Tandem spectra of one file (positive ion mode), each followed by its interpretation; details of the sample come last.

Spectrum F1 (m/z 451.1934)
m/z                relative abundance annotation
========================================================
120.0809           999                C8H10N+
348.1663           274                C16H22N5O4+
115.0503           162                C4H7N2O2+
223.1075           150                C11H15N2O3+
376.1614           138                C17H22N5O5+ (loss of C2H5NO2)
127.0502           122                C5H7N2O2+
87.0558            110                C3H7N2O+
229.0927           102                C8H13N4O4+
177.1021           101                C10H13N2O+
70.0658            87                 C4H8N+
Result: Ion C19H27N6O7+, likely [M+H]+ of C19H26N6O7; structure open. Class: Polypeptides. Estimated probability 0.95. CE 27.5.
Structure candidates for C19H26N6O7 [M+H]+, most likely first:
- NCC(=O)NCC(=O)NCC(=O)NC(Cc1ccccc1)C(=O)NCC(=O)NCC(=O)O 14%
- NC(Cc1ccccc1)C(=O)NCC(=O)NCC(=O)NCC(=O)NCC(=O)NCC(=O)O 4%
- something else 82%

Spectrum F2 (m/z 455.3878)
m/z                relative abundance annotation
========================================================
95.0859            999                C7H11+
109.1015           891                C8H13+
455.3894           688                C31H51O2+ (precursor)
121.1012           595                C9H13+
107.0857           588                C8H11+
81.0704            575                C6H9+
69.0705            502                C5H9+
133.1011           397                C10H13+
135.1169           380                C10H15+
93.0700            374                C7H9+
Result: Level 3: related to the [M+H-H2O]+ ion of Beta-Boswellic acid, CC1CCC2(C)CCC3(C)C(=CCC4C5(C)CCC(O)C(C)(C(=O)O)C5CCC43C)C2C1C, with +CH4 (+16.0313 Da). Ion formula C31H51O2+. The scaffold is a hypothesis. CE 27.5.

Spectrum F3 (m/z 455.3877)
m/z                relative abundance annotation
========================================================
95.0859            999                C7H11+
81.0704            945                C6H9+
109.1014           866                C8H13+
455.3878           768                C31H51O2+ (precursor)
107.0858           591                C8H11+
123.1168           561                C9H15+
69.0706            537                C5H9+
119.0857           530                C9H11+
121.1013           524                C9H13+
93.0702            456                C7H9+
Result: Ion formula C31H51O2+; adduct and structure open. Estimated probability 0.96. CE 27.5.

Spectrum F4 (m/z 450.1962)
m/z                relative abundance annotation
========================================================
70.0658            999
85.0289            704                C4H5O2+
73.0290            550                C3H5O2+
72.0814            539
121.0648           518                C8H9O+
86.0969            436
97.0288            416                C5H5O2+
84.0813            405
115.0391           357                C5H7O3+
129.1022           284
Result: Ion formula C19H32NO11+; adduct and structure open. Estimated probability 1.00. CE 27.5.

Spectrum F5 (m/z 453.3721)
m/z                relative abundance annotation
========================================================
81.0704            999                C6H9+
95.0859            973                C7H11+
453.3730           954                C31H49O2+ (precursor)
109.1014           900                C8H13+
107.0858           866                C8H11+
119.0856           639                C9H11+
69.0706            629                C5H9+
93.0704            623                C7H9+
105.0702           617                C8H9+
121.1011           567                C9H13+
Result: Ion formula C31H49O2+; adduct and structure open. Estimated probability 1.00. CE 27.5.

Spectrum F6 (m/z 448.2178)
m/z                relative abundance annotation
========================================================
448.2172           999                C20H34NO10+ (precursor)
430.2072           209                C20H32NO9+ (loss of H2O)
70.0659            180                C4H8N+
220.1694           155                C14H22NO+
86.0970            150                C5H12N+
298.2013           125                C16H28NO4+
280.1905           115                C16H26NO3+
238.1798           111                C14H24NO2+
286.1469           90
72.0815            70                 C4H10N+
Result: Formula only (level 4): ion C20H34NO10+; adduct uncertain. CE 27.5.

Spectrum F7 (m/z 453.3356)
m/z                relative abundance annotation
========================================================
453.3362           999                C30H45O3+ (precursor)
121.0649           230                C8H9O+
259.1691           172                C17H23O2+
123.1169           110                C9H15+
95.0860            90                 C7H11+
81.0704            77                 C6H9+
187.1115           74                 C13H15O+
69.0706            73                 C5H9+
435.3252           62                 C30H43O2+ (loss of H2O)
135.0803           61                 C9H11O+
Result: Ion formula C30H45O3+; adduct and structure open. Estimated probability 1.00. CE 27.5.

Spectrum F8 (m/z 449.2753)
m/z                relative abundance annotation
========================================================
86.0969            999                C5H12N+
120.0809           643                C8H10N+
177.1021           293                C10H13N2O+
205.0970           254                C11H13N2O2+
245.1859           232                C12H25N2O3+
318.1809           107                C17H24N3O3+
Result: Ion C23H37N4O5+, likely [M+H]+ of C23H36N4O5; structure open. Estimated probability 0.98. CE 27.5.

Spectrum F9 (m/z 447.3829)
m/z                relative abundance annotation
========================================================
447.3831           999                C29H51O3+ (precursor)
69.0706            894                C5H9+
165.0909           736                C10H13O2+
57.0707            639                C4H9+
83.0861            605                C6H11+
97.1016            591                C7H13+
71.0862            522                C5H11+
111.1171           460                C8H15+
429.3717           384                C29H49O2+ (loss of H2O)
55.0550            326                C4H7+
Result: Ion C29H51O3+, likely [M+H]+ of C29H50O3; structure open. Class: Prenol lipids. Estimated probability 0.72. CE 27.5.
Structure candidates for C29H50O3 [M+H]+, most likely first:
- Tocopherylquinone, CC1=C(C)C(=O)C(CCC(C)(O)CCCC(C)CCCC(C)CCCC(C)C)=C(C)C1=O 30%
- Cc1c(O)c(C)c2c(c1CO)OC(C)(CCCC(C)CCCC(C)CCCC(C)C)CC2 16%
- CC1=C(C)C2(O)OC(C)(CCCC(C)CCCC(C)CCCC(C)C)CCC2=C(C)C1=O 10%
- CC1=C(C)C2=C(CCC(C)(CCCC(C)CCCC(C)CCCC(C)C)O2)C(C)(O)C1=O 7%
- Cc1c(C)c2c(c(C)c1OO)CCC(C)(CCCC(C)CCCC(C)CCCC(C)C)O2 6%
- something else 31%

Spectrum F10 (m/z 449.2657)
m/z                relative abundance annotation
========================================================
337.2731           999                C21H37O3+
113.0000           705                CH6O4P+
169.0259           505                C4H10O5P+
81.0704            329                C6H9+
67.0549            320                C5H7+
95.0860            261                C7H11+
69.0706            153                C5H9+
55.0550            133                C4H7+
83.0860            106                C6H11+
57.0343            100                C3H5O+
Result: Ion C22H42O7P+, likely [M+H]+ of C22H41O7P; structure open. Estimated probability 0.95. CE 27.5.
Structure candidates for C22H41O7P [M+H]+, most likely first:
- CCCCCC=CCC=CCCCCCCCC(=O)OCC(O)COP(=O)(O)OC 44%
- CCCCCC=CCC=CCCCCCCCC(=O)OC(CO)COP(=O)(O)OC (in silico) 5%
- something else 51%

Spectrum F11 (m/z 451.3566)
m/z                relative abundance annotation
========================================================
451.3569           999                C31H47O2+ (precursor)
95.0860            430                C7H11+
69.0706            420                C5H9+
81.0705            412                C6H9+
109.1014           400                C8H13+
67.0550            238                C5H7+
107.0858           221                C8H11+
123.1169           221                C9H15+
119.0856           200                C9H11+
105.0701           179                C8H9+
Result: Ion formula C31H47O2+; adduct and structure open. Estimated probability 1.00. CE 27.5.

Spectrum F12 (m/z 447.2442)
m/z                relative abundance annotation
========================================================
72.0814            999                C4H10N+
233.1492           571                C10H21N2O4+
74.0607            526                C3H8NO+
86.0969            285                C5H12N+
215.1385           270                C10H19N2O3+
215.1028           222                C9H15N2O4+
429.2337           214                C19H33N4O7+ (loss of H2O)
316.1496           170                C13H22N3O6+
132.1018           168                C6H14NO2+
330.1653           149                C14H24N3O6+
Result: Ion C19H35N4O8+, likely [M+H]+ of C19H34N4O8; structure open. Estimated probability 1.00. CE 27.5.

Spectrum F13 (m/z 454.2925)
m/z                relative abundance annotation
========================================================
313.2733           999                C19H37O3+
57.0707            234                C4H9+
71.0862            162                C5H11+
85.1017            99                 C6H13+
95.0860            94                 C7H11+
282.2790           84                 C18H36NO+
57.0343            71                 C3H5O+
81.0705            68                 C6H9+
83.0861            52                 C6H11+
67.0550            50                 C5H7+
Result: Fragments are those of a lysophosphatidylethanolamine. Mass fits LPE 16:0, C21H44NO7P, as [M+H]+. The spectrum gives chain length, not branching or attachment site. CE 27.5.

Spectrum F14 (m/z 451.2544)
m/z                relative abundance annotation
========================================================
136.0756           999                C8H10NO+
72.0815            456                C4H10N+
249.1595           384                C14H21N2O2+
86.0969            377                C5H12N+
277.1544           374                C15H21N2O3+
175.1076           208                C7H15N2O3+
91.0547            80                 C7H7+
70.0658            69                 C4H8N+
119.0492           69                 C8H7O+
120.0809           49                 C8H10N+
Result: Ion C22H35N4O6+, likely [M+H]+ of C22H34N4O6; structure open. Estimated probability 0.98. CE 27.5.
Structure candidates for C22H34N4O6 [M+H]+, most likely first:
- CC(C)CC(NC(=O)C(N)Cc1ccc(O)cc1)C(=O)NCC(=O)NC(C(=O)O)C(C)C (in silico) 8%
- CCC(C)C(NC(=O)C(N)Cc1ccc(O)cc1)C(=O)NCC(=O)NC(C(=O)O)C(C)C (in silico) 4%
- something else 88%

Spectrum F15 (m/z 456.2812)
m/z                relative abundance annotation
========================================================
70.0658            999                C4H8N+
272.1600           379                C12H22N3O4+
169.1334           220                C9H17N2O+
86.0969            194                C5H12N+
72.0814            128                C4H10N+
197.1282           123                C10H17N2O2+
84.0813            71                 C5H10N+
187.1075           52                 C8H15N2O3+
84.0449            47                 C4H6NO+
129.1022           41                 C6H13N2O+
Result: Ion C21H38N5O6+, likely [M+H]+ of C21H37N5O6; structure open. Class: Polypeptides. Estimated probability 0.96. CE 27.5.

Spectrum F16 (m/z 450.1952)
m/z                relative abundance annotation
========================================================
70.0658            999
121.0649           872                C8H9O+
120.0808           502
86.0969            461
85.0289            441                C4H5O2+
72.0814            430
73.0290            418                C3H5O2+
156.1018           369                C8H14NO2+
84.0813            340
97.0288            338                C5H5O2+
Result: Ion formula C19H32NO11+; adduct and structure open. Estimated probability 1.00. CE 27.5.

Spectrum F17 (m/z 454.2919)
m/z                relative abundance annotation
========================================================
313.2731           999                C19H37O3+
62.0608            254                C2H8NO+
57.0707            219                C4H9+
71.0862            134                C5H11+
282.2787           114                C18H36NO+
95.0858            89                 C7H11+
85.1018            66                 C6H13+
393.2397           65                 C19H38O6P+ (loss of C2H7NO)
98.9842            61                 H4O4P+
81.0704            50                 C6H9+
Result: LPE 16:0, C21H44NO7P, [M+H]+; lysophosphatidylethanolamine by its class-specific fragments. Branching and the place of the chain on the backbone are not determined. CE 27.5.

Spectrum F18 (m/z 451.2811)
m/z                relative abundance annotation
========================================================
339.2887           999                C21H39O3+
112.9999           692                CH6O4P+
169.0259           597                C4H10O5P+
69.0706            252
81.0704            214                C6H9+
55.0550            211
83.0859            189                C6H11+
95.0859            160                C7H11+
67.0549            131
97.1014            123                C7H13+
Result: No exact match. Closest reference: LPA 18:1 ([M+H]+ 437.2663), shifted by +14.0157 (+CH2). That gives C22H43O7P ([M+H]+). The link is tentative. CE 27.5.

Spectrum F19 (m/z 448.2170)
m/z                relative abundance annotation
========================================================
163.1116           999                C11H15O+
233.1169           971                C14H17O3+
145.1010           714                C11H13+
205.1222           645                C13H17O2+
143.0703           592                C7H11O3+
251.1275           592                C14H19O4+
173.0960           515                C12H13O+
187.1115           503                C13H15O+
215.1068           499                C14H15O2+
125.0599           403                C7H9O2+
Result: Ion formula C20H34NO10+; adduct and structure open. Estimated probability 0.99. CE 27.5.

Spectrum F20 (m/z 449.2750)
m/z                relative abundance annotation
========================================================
120.0808           999                C8H10N+
449.2753           646                C23H37N4O5+ (precursor)
287.0544           541
84.0813            407                C5H10N+
86.0969            308                C5H12N+
147.1125           217                C6H15N2O2+
129.1021           205                C6H13N2O+
130.0861           198                C6H12NO2+
294.1807           147                C15H24N3O3+
128.1069           98                 C7H14NO+
Result: Ion C23H37N4O5+, likely [M+H]+ of C23H36N4O5; structure open. Estimated probability 0.96. CE 27.5.
Structure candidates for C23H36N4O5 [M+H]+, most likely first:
- CCC(C)C(NC(C)=O)C(=O)NC(Cc1ccccc1)C(=O)NC(CCCCN)C(=O)O (in silico) 12%
- CC(=O)NC(CC(C)C)C(=O)NC(Cc1ccccc1)C(=O)NC(CCCCN)C(=O)O (in silico) 8%
- something else 80%

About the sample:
Species named by the depositors: Carica papaya
Mass spectrometer: Q Exactive
Dataset: Reference metabolome of Carica papaya, several tissues, redundant spectra removed
